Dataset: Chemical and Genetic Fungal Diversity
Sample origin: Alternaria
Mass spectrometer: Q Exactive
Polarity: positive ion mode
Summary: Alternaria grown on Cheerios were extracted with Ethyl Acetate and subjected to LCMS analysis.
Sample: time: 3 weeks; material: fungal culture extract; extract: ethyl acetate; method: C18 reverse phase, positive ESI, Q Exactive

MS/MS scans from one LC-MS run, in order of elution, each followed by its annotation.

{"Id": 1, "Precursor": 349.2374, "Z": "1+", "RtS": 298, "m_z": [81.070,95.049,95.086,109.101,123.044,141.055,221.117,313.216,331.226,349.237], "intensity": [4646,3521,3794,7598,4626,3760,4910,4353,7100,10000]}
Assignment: Composition C21H33O4+; not identified further. (p = 1.00).
Peaks:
81.070: C6H9+
95.049: C6H7O+
95.086: C7H11+
109.101: C8H13+
123.044: C7H7O2+
141.055: C7H9O3+
221.117: C13H17O3+ (C8H16O lost)
313.216: C21H29O2+ (2 H2O lost)
331.226: C21H31O3+ (H2O lost)
349.237: C21H33O4+ (precursor)

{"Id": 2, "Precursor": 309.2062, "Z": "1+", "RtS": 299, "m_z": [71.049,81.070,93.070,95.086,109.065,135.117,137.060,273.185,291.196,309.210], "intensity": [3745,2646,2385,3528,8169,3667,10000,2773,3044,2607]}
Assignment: Composition C18H29O4+; not identified further. (p = 0.99).
Peaks:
71.049: C4H7O+
81.070: C6H9+
93.070: C7H9+
95.086: C7H11+
109.065: C7H9O+
135.117: C10H15+ (C8H14O4 lost)
137.060: C8H9O2+ (C10H20O2 lost)
273.185: C18H25O2+ (2 H2O lost)
291.196: C18H27O3+ (H2O lost)

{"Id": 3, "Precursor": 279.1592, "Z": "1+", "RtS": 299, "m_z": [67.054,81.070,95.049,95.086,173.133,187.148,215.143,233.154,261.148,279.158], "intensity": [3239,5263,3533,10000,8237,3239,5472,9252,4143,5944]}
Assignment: Ion C16H23O4+, likely [M+H]+ of C16H22O4; structure open. (p = 0.96).
Peaks:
67.054: C5H7+
81.070: C6H9+ (C10H14O4 lost)
95.049: C6H7O+ (C10H16O3 lost)
95.086: C7H11+ (C9H12O4 lost)
173.133: C13H17+ (C3H6O4 lost)
187.148: C14H19+ (C2H4O4 lost)
215.143: C15H19O+ (CH2O2 + H2O lost)
233.154: C15H21O2+ (CH2O2 lost)
261.148: C16H21O3+ (H2O lost)
279.158: C16H23O4+ (precursor)

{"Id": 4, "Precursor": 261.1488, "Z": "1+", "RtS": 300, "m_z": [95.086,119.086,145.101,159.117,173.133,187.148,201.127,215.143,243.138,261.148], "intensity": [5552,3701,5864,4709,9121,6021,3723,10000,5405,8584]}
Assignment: Composition C16H21O3+; not identified further. (p = 1.00) Co-elutes with 3, which gives this ion as a fragment: possibly formed in the source.
Peaks:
95.086: C7H11+ (C9H10O3 lost)
119.086: C9H11+ (C7H10O3 lost)
145.101: C11H13+ (C5H8O3 lost)
159.117: C12H15+ (C4H6O3 lost)
173.133: C13H17+ (C3H4O3 lost)
187.148: C14H19+ (C2H2O3 lost)
201.127: C14H17O+ (C2H4O2 lost)
215.143: C15H19O+ (CH2O2 lost)
243.138: C16H19O2+ (H2O lost)
261.148: C16H21O3+ (precursor)

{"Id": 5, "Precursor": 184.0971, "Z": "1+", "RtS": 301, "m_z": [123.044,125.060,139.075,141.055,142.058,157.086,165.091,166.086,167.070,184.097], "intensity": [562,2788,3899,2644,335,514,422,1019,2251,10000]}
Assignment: Composition C9H14NO3+; not identified further. (p = 1.00).
Peaks:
123.044: C7H7O2+ (C2H7NO lost)
125.060: C7H9O2+ (C2H5NO lost)
139.075: C8H11O2+ (CH3NO lost)
141.055: C7H9O3+ (C2H5N lost)
157.086: C8H13O3+ (HCN lost)
166.086: C9H12NO2+ (H2O lost)
167.070: C9H11O3+ (NH3 lost)
184.097: C9H14NO3+ (precursor)

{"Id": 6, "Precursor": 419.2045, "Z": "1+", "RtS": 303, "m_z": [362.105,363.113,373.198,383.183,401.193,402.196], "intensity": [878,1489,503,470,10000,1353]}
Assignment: Ion C21H32NaO7+, likely [M+Na]+ of C21H32O7; structure open. (p = 0.95).
Peaks:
373.198: C20H30NaO5+ (CH2O2 lost)
401.193: C21H30NaO6+ (H2O lost)

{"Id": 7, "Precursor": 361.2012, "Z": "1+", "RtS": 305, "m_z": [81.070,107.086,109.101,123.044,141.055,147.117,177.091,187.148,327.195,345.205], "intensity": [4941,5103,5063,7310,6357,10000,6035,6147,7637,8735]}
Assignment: Composition C21H29O5+; not identified further. (p = 1.00).
Peaks:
81.070: C6H9+
107.086: C8H11+
109.101: C8H13+
123.044: C7H7O2+
141.055: C7H9O3+
147.117: C11H15+
177.091: C11H13O2+ (C10H16O3 lost)
187.148: C14H19+ (C7H10O5 lost)

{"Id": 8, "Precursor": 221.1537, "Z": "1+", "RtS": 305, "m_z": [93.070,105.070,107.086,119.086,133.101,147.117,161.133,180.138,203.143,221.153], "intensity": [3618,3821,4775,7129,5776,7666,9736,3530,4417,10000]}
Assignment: Composition C14H21O2+; not identified further. (p = 1.00).
Peaks:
93.070: C7H9+ (C7H12O2 lost)
105.070: C8H9+ (C6H12O2 lost)
107.086: C8H11+ (C6H10O2 lost)
119.086: C9H11+ (C5H10O2 lost)
133.101: C10H13+ (C4H8O2 lost)
147.117: C11H15+ (C3H6O2 lost)
161.133: C12H17+ (C2H4O2 lost)
203.143: C14H19O+ (H2O lost)
221.153: C14H21O2+ (precursor)

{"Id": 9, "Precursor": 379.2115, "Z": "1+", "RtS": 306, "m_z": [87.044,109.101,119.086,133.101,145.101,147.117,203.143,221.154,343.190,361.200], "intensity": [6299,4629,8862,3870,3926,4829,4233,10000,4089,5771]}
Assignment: Composition C21H31O6+; not identified further. (p = 1.00).
Structure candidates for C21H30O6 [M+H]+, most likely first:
Tricycloalterfurene F, CC(=CC1CC2(C)OC3=C(CC2O1)C(=O)C(O)CC3)CCCC(C)C(=O)O (0.07)
Tricycloalterfurene E, CC(=CC1CC2(C)OC3=C(CC2O1)C(=O)CCC3O)CCCC(C)C(=O)O (0.03)
not listed (0.90)
Peaks:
87.044: C4H7O2+
109.101: C8H13+
119.086: C9H11+
133.101: C10H13+
145.101: C11H13+
147.117: C11H15+
203.143: C14H19O+ (C7H12O5 lost)
221.154: C14H21O2+ (C7H10O4 lost)
343.190: C21H27O4+ (2 H2O lost)
361.200: C21H29O5+ (H2O lost)

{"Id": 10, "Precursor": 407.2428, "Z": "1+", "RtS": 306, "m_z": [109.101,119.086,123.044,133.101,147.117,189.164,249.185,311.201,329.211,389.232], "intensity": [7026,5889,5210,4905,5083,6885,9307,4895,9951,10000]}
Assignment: Ion C23H35O6+, likely [M+H]+ of C23H34O6; structure open. (p = 0.97).
Peaks:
109.101: C8H13+
119.086: C9H11+
123.044: C7H7O2+
133.101: C10H13+
147.117: C11H15+
189.164: C14H21+
249.185: C16H25O2+ (C7H10O4 lost)
311.201: C21H27O2+ (C2H8O4 lost)
329.211: C21H29O3+ (C2H6O3 lost)
389.232: C23H33O5+ (H2O lost)

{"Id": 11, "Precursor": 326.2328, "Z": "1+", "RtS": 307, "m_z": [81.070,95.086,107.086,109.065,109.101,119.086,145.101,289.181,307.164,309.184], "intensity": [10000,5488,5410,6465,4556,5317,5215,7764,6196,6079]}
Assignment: Ion C18H32NO4+, likely [M+NH4]+ of C18H28O4; structure open. (p = 0.95).
Peaks:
81.070: C6H9+
95.086: C7H11+
107.086: C8H11+
109.065: C7H9O+
109.101: C8H13+
119.086: C9H11+
145.101: C11H13+ (C7H19NO4 lost)

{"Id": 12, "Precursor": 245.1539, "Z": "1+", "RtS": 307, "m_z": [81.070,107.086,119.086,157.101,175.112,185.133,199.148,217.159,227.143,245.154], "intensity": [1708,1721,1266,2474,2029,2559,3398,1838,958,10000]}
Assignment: Composition C16H21O2+; not identified further. (p = 1.00).
Peaks:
81.070: C6H9+ (C10H12O2 lost)
107.086: C8H11+ (C8H10O2 lost)
119.086: C9H11+ (C7H10O2 lost)
157.101: C12H13+ (C4H8O2 lost)
175.112: C12H15O+ (C4H6O lost)
185.133: C14H17+ (C2H4O2 lost)
199.148: C15H19+ (CH2O2 lost)
217.159: C15H21O+ (CO lost)
227.143: C16H19O+ (H2O lost)
245.154: C16H21O2+ (precursor)

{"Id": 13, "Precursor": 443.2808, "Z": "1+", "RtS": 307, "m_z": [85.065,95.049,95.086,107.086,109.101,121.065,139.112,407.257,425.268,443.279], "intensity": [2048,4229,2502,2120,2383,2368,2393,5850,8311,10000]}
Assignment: Composition C27H39O5+; not identified further. (p = 1.00).
Peaks:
85.065: C5H9O+
95.049: C6H7O+
95.086: C7H11+
107.086: C8H11+
109.101: C8H13+
121.065: C8H9O+
139.112: C9H15O+
407.257: C27H35O3+ (2 H2O lost)
425.268: C27H37O4+ (H2O lost)
443.279: C27H39O5+ (precursor)

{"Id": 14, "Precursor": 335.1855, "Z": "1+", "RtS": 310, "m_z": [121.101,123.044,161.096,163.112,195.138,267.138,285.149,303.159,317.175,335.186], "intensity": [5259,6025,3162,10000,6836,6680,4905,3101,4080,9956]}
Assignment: Composition C19H27O5+; not identified further. (p = 1.00).
Peaks:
123.044: C7H7O2+
161.096: C11H13O+ (C8H14O4 lost)
163.112: C11H15O+ (C8H12O4 lost)
195.138: C12H19O2+ (C7H8O3 lost)
267.138: C18H19O2+ (CH8O3 lost)
285.149: C18H21O3+ (CH6O2 lost)
303.159: C18H23O4+ (CH4O lost)
317.175: C19H25O4+ (H2O lost)
335.186: C19H27O5+ (precursor)

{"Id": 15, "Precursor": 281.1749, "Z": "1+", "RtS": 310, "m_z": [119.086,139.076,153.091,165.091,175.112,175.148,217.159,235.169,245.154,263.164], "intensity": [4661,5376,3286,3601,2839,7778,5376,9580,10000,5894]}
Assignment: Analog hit: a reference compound | C=CC1(C)CC(O)C2(CCC3C(C)(C(=O)O)CCCC3(C)C2=O)C1 | [M+H]+ | delta -54.0470 | -C4H6. Likely C16H24O4, observed as [M+H]+. The link is tentative.
Peaks:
119.086: C9H11+ (C7H14O4 lost)
139.076: C8H11O2+ (C8H14O2 lost)
153.091: C9H13O2+ (C7H12O2 lost)
165.091: C10H13O2+ (C6H12O2 lost)
175.148: C13H19+ (C3H6O4 lost)
217.159: C15H21O+ (CH2O2 + H2O lost)
235.169: C15H23O2+ (CH2O2 lost)
245.154: C16H21O2+ (2 H2O lost)
263.164: C16H23O3+ (H2O lost)

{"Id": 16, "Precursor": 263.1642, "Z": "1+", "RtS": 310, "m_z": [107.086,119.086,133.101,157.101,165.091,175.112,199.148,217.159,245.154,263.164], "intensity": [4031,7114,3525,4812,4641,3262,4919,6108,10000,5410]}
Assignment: Composition C16H23O3+; not identified further. (p = 1.00).
Peaks:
107.086: C8H11+ (C8H12O3 lost)
119.086: C9H11+ (C7H12O3 lost)
133.101: C10H13+ (C6H10O3 lost)
157.101: C12H13+ (C4H10O3 lost)
165.091: C10H13O2+ (C6H10O lost)
175.112: C12H15O+ (C4H8O2 lost)
199.148: C15H19+ (CH2O2 + H2O lost)
217.159: C15H21O+ (CH2O2 lost)
245.154: C16H21O2+ (H2O lost)
263.164: C16H23O3+ (precursor)

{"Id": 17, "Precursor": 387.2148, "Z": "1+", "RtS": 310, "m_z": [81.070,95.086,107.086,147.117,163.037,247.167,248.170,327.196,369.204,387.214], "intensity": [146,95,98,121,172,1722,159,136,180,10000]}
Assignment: Ion C21H32NaO5+, likely [M+Na]+ of C21H32O5; structure open. (p = 0.92).
Peaks:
81.070: C6H9+
95.086: C7H11+
107.086: C8H11+
147.117: C11H15+
163.037: C7H8NaO3+
247.167: C14H24NaO2+ (C7H8O3 lost)
327.196: C21H27O3+ (H5NaO2 lost)
369.204: C21H30NaO4+ (H2O lost)
387.214: C21H32NaO5+ (precursor)

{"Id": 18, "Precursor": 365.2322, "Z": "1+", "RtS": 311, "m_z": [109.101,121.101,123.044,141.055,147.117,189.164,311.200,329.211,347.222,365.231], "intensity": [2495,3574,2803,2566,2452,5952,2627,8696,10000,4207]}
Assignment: Ion C21H33O5+, likely [M+H]+ of C21H32O5; structure open. (p = 0.94).
Peaks:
109.101: C8H13+
123.044: C7H7O2+
141.055: C7H9O3+
147.117: C11H15+
189.164: C14H21+ (C7H12O5 lost)
311.200: C21H27O2+ (3 H2O lost)
329.211: C21H29O3+ (2 H2O lost)
347.222: C21H31O4+ (H2O lost)
365.231: C21H33O5+ (precursor)

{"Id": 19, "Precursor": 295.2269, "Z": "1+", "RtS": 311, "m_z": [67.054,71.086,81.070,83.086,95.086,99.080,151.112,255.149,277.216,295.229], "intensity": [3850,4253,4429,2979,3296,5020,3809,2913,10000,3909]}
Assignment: Composition C18H31O3+; not identified further. Likely class: Fatty Acyls. (p = 1.00).
Peaks:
67.054: C5H7+
71.086: C5H11+
81.070: C6H9+
83.086: C6H11+
95.086: C7H11+
99.080: C6H11O+ (C12H20O2 lost)
151.112: C10H15O+ (C8H16O2 lost)
277.216: C18H29O2+ (H2O lost)
295.229: C18H31O3+ (precursor)

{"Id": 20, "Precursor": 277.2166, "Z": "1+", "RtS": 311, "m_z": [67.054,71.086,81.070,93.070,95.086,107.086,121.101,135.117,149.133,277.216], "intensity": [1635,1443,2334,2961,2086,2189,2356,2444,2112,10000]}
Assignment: Composition C18H29O2+; not identified further. (p = 1.00).
Peaks:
67.054: C5H7+
71.086: C5H11+
81.070: C6H9+ (C12H20O2 lost)
93.070: C7H9+ (C11H20O2 lost)
95.086: C7H11+ (C11H18O2 lost)
107.086: C8H11+ (C10H18O2 lost)
135.117: C10H15+ (C8H14O2 lost)
149.133: C11H17+ (C7H12O2 lost)
277.216: C18H29O2+ (precursor)
